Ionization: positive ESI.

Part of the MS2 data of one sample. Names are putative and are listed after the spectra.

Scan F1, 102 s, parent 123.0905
(55.052, 1.4) (82.064, 4.2) [C5H8N+ (loss of C2H3N)]
(96.077, 0.6) (123.090, 100.0) [C7H11N2+ precursor]
Scan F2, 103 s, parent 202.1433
(55.055, 4.6) [C4H7+ (loss of C6H13NO3)] (70.061, 4.5)
(71.048, 4.8) [C4H7O+ (loss of C6H13NO2)] (72.080, 2.9)
(83.048, 16.0) [C5H7O+ (loss of C5H13NO2)] (84.046, 2.9)
(86.059, 12.5) [C4H8NO+ (loss of C6H12O2)] (87.068, 5.2)
(88.074, 6.0) [C4H10NO+ (loss of C6H10O2)] (96.039, 2.5)
(98.054, 3.2) (98.095, 11.0) [C6H12N+ (loss of C4H8O3)]
(99.080, 16.0) [C6H11O+ (loss of C4H9NO2)] (102.087, 2.7)
(113.070, 2.8) (114.093, 9.9)
(122.090, 2.3) (125.094, 20.0) [C8H13O+ (loss of C2H7NO2)]
(139.021, 3.2) (140.104, 27.3)
(141.092, 17.2) (142.096, 3.1)
(156.138, 16.4) [C9H18NO+ (loss of CH2O2)] (157.136, 2.0)
(158.116, 100.0) [C8H16NO2+ (loss of C2H4O)] (159.118, 15.4)
(185.116, 11.9) [C10H17O3+ (loss of NH3)]
Scan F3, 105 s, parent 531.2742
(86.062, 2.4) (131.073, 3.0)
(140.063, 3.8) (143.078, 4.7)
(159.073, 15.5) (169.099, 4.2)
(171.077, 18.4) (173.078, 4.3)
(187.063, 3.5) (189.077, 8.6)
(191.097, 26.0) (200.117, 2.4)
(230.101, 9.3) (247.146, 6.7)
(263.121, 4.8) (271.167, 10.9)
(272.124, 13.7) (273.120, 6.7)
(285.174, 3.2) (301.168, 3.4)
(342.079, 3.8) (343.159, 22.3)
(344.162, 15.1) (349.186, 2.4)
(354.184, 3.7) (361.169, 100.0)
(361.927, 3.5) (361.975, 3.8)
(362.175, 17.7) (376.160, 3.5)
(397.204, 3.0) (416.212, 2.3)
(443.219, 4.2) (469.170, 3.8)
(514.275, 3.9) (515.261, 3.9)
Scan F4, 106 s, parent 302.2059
(84.080, 9.9) [C5H10N+] (86.092, 5.3)
(106.052, 3.2) (112.070, 3.1)
(126.087, 3.4) (129.101, 100.0) [C6H13N2O+ (loss of C8H15NO3)]
(130.105, 8.9) (134.093, 3.2)
(140.076, 2.2) (145.073, 4.3)
(153.103, 20.2) (171.112, 80.0) [C8H15N2O2+ (loss of C6H13NO2)]
(172.117, 9.7) (173.114, 5.6)
(182.070, 3.0) (189.114, 7.2)
(198.163, 7.4) (230.141, 4.4)
(231.106, 5.7) (235.063, 3.1)
(258.058, 3.8) (261.116, 9.0)
(266.185, 3.2) (284.054, 4.4)
(284.201, 9.5) (284.915, 2.4)
(286.182, 2.1) (302.204, 54.3) [C14H28N3O4+ precursor]
Scan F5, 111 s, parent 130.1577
(57.069, 5.5) [C4H9+ (loss of C4H11N)] (69.068, 8.3) [C5H9+ (loss of C3H11N)]
(74.095, 5.5) [C4H12N+ (loss of C4H8)] (86.095, 100.0) [C5H12N+ (loss of C3H8)]
(87.099, 5.5) (130.158, 22.2) [C8H20N+ precursor]
Scan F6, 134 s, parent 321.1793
(55.017, 5.8) [C3H3O+] (84.078, 20.6)
(85.064, 2.1) (86.066, 2.5)
(96.077, 15.2) (98.063, 2.7)
(102.086, 3.9) (105.071, 3.3)
(115.093, 4.4) (120.083, 9.6)
(126.089, 69.6) [C7H12NO+ (loss of C10H13NO3)] (127.094, 5.1)
(132.079, 63.4) [C9H10N+ (loss of C8H15NO4)] (133.081, 3.9)
(138.084, 4.4) (144.100, 57.5) [C7H14NO2+ (loss of C10H11NO2)]
(150.090, 3.4) (156.099, 13.2) [C8H14NO2+ (loss of C9H11NO2)]
(166.076, 2.5) (178.085, 100.0) [C10H12NO2+ (loss of C7H13NO2)]
(179.088, 14.0) (235.113, 2.5)
(303.171, 8.6) (321.178, 40.6) [C17H25N2O4+ precursor]
Scan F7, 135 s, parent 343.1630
(95.085, 6.4) [C7H11+] (97.023, 3.5)
(112.075, 7.2) [C6H10NO+] (122.100, 6.2)
(175.107, 3.4) (177.106, 3.2)
(178.083, 100.0) [C10H12NO2+ (loss of C7H12NNaO2)] (179.079, 3.8)
(195.097, 2.3) (200.059, 2.5)
(239.141, 2.5) (259.165, 4.8) [C15H24NaO2+ (loss of C2N2O2)]
(260.249, 2.2) (300.161, 2.4)
(327.204, 9.1) (328.136, 8.7)
(343.159, 27.4) [C17H24N2NaO4+ precursor]
Scan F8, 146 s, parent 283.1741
(87.045, 2.0) (89.059, 100.0) [C4H9O2+ (piece *CCOCCO)]
(90.061, 3.6) (133.084, 58.9) [C6H13O3+ (piece *CCOCCOCCO)]
(134.085, 4.9) (177.110, 16.8) [C8H17O4+ (piece *CCOCCOCCOCCO)]
(178.115, 2.3) (195.120, 2.7) [C8H19O5+ (piece *OCCOCCOCCOCCO)]
(239.144, 3.6) (283.172, 31.7) [C12H27O7+ precursor]
Scan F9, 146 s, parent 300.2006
(89.058, 55.0) [C4H9O2+ (piece *CCOCCO)] (90.062, 4.5)
(133.084, 44.4) [C6H13O3+ (piece *CCOCCOCCO)] (134.088, 4.8)
(177.111, 18.0) (195.120, 5.3) [C8H19O5+ (piece *OCCOCCOCCOCCO)]
(239.148, 2.9) (283.174, 100.0) [C12H27O7+ (loss of NH3)]
(284.177, 18.7) (285.178, 3.4)
Scan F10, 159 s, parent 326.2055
(70.060, 12.2) (86.098, 2.1)
(98.062, 4.7) (126.056, 4.8)
(133.074, 5.4) [C8H9N2+ (loss of C8H19NO4)] (154.092, 2.9)
(158.136, 1.9) (183.146, 3.6) [C10H19N2O+ (loss of C6H9NO3)]
(196.116, 2.7) (211.142, 3.5) [C11H19N2O2+ (loss of C5H9NO2)]
(219.214, 1.4) (229.152, 59.8) [C11H21N2O3+ (loss of C5H7NO)]
(229.957, 1.3) (230.154, 1.9)
(231.156, 3.7) [C12H23O4+ (loss of C4H5N3)] (264.083, 6.2)
(283.184, 3.9) (285.056, 1.6)
(294.100, 2.0) (309.120, 1.4)
(311.128, 3.0) (326.203, 100.0) [C16H28N3O4+ precursor]
Scan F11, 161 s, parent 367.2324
(57.072, 4.2) (70.066, 13.5)
(73.080, 5.9) (83.060, 6.5) [C4H7N2+]
(86.089, 5.1) (88.073, 6.8)
(95.060, 12.5) [C5H7N2+] (96.069, 7.4)
(114.091, 95.0) [C6H12NO+] (115.089, 5.9)
(138.066, 3.2) (149.065, 4.5)
(156.137, 8.2) [C9H18NO+] (157.115, 8.5)
(159.115, 27.1) [C12H15+] (160.119, 4.2)
(179.116, 6.1) [C10H15N2O+ (loss of C8H16N2O3)] (180.150, 100.0)
(181.146, 27.9) (182.139, 6.7)
(196.146, 4.9) (208.144, 81.9) [C13H20O2+•]
(209.148, 22.4) (210.080, 17.2)
(210.131, 7.3) (211.122, 9.2)
(219.106, 6.3) [C7H15N4O4+ (loss of C11H16)] (226.154, 10.5)
(237.154, 4.1) [C8H21N4O4+ (loss of C10H10)] (251.182, 7.1)
(278.188, 30.7) (279.181, 4.2)
(294.774, 15.1) (322.239, 8.3)
(332.209, 3.3) (349.238, 3.8)
Scan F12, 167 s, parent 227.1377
(70.065, 2.0) [C4H8N+ (loss of C7H11NO3)] (79.043, 0.6)
(83.083, 3.8) (86.060, 6.2)
(86.097, 23.3) [C5H12N+ (loss of C6H7NO3)] (87.060, 3.2)
(106.062, 1.4) (107.043, 0.7)
(114.068, 1.5) (115.087, 0.5)
(136.104, 0.6) (142.087, 1.0)
(145.929, 1.0) (150.048, 0.9)
(154.129, 1.6) (172.147, 3.9)
(173.125, 1.7) (175.104, 1.0)
(181.098, 2.6) (182.099, 1.9)
(199.142, 2.8) [C10H19N2O2+ (loss of CO)] (227.136, 100.0) [C11H19N2O3+ precursor]

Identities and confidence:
F1 (123.0905): Ion formula C7H11N2+; adduct and structure open. (p = 0.96)
F2 (202.1433): C10H20NO3+; most likely C10H19NO3 as [M+H]+. No structure assigned. (p = 0.84)
F3 (531.2742): No annotation.
F4 (302.2059): C14H28N3O4+; most likely C14H27N3O4 as [M+H]+. No structure assigned.
F5 (130.1577): Ion formula C8H20N+; adduct and structure open.
F6 (321.1793): Ion formula C17H25N2O4+; adduct and structure open. (p = 0.99)
F7 (343.1630): Ion formula C17H24N2NaO4+; adduct and structure open. This ion alone may not settle the call.
F8 (283.1741): [M+H]+, C12H26O7, OCCOCCOCCOCCOCCOCCO, Hexaethylene glycol [level 2] May be an in-source fragment of F9.
F9 (300.2006): Hexaethylene glycol, OCCOCCOCCOCCOCCOCCO; C12H26O7, [M+NH4]+. No standard was run.
Ranked candidates for C12H26O7 [M+NH4]+: Hexaethylene glycol, OCCOCCOCCOCCOCCOCCO (0.95); other (0.05)
F10 (326.2055): C16H28N3O4+; most likely C16H27N3O4 as [M+H]+. No structure assigned.
Ranked candidates for C16H27N3O4 [M+H]+: Pro-Pro-Ile, CCC(C)C(NC(=O)C1CCCN1C(=O)C1CCCN1)C(=O)O (0.18); CC(C)C(NC(=O)C1CCN(C(=O)C2CCCN2)CC1)C(=O)O (0.13); Pro-Ile-Pro, CCC(C)C(NC(=O)C1CCCN1)C(=O)N1CCCC1C(=O)O (0.05); Pro-Pro-Leu, CC(C)CC(NC(=O)C1CCCN1C(=O)C1CCCN1)C(=O)O (0.04); other (0.60)
F11 (367.2324): Ion formula C18H31N4O4+; adduct and structure open. This ion alone may not settle the call. (p = 0.90)
F12 (227.1377): Ion formula C11H19N2O3+; adduct and structure open.
Ranked candidates for C11H18N2O3 [M+H]+: cyclo(L-Leu-L-4-Hyp), CC(C)CC1NC(=O)C2CC(O)CN2C1=O (0.12); other (0.88)
